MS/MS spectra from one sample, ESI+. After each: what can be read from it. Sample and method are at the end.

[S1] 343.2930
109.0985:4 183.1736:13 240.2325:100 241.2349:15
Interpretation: The ion is C19H39N2O3+. Class: Carboxylic acids and derivatives. It comes off at 3.6 min.
Peak assignments: 183.1736 = C12H23O+ (C7H16N2O2 lost); 240.2325 = C15H30NO+ (C4H9NO2 lost)

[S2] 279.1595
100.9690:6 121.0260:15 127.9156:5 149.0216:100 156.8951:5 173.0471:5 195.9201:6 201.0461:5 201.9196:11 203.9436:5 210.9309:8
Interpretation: Ion C16H23O4+, likely [M+H]+ of C16H22O4; structure open. Class: Benzene and substituted derivatives. It comes off at 6.5 min.
Structure candidates for C16H22O4 [M+H]+, most likely first: 49% Dibutyl phthalate, CCCCOC(=O)c1ccccc1C(=O)OCCCC; 5% Diisobutyl phthalate, CC(C)COC(=O)c1ccccc1C(=O)OCC(C)C; 46% other
Peak assignments: 149.0216 = C8H5O3+ (C8H18O lost)

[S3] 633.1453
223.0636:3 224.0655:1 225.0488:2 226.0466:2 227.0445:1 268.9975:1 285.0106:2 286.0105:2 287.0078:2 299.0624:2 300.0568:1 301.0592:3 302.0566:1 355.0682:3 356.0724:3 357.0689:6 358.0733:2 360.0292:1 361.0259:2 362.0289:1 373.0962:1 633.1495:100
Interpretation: The ion is C27H30NaO16+. This ion alone may not settle the call. It comes off at 11.4 min.
Peak assignments: 227.0445 = C15H8NaO+; 268.9975 = C3H9O14+; 285.0106 = C7H9O12+; 299.0624 = C9H15O11+; 633.1495 = C27H30NaO16+ precursor

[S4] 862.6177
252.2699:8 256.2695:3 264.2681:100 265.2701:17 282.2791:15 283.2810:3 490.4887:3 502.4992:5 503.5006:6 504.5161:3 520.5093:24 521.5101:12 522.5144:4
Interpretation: Ion C46H88NO13+, likely [M+H]+ of C46H87NO13; structure open. Class: Sphingolipids. It comes off at 12.6 min.
Peak assignments: 252.2699 = C17H34N+; 264.2681 = C18H34N+; 282.2791 = C18H36NO+; 502.4992 = C34H64NO+; 520.5093 = C34H66NO2+

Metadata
MS platform: maXis
Run type: blank
Project: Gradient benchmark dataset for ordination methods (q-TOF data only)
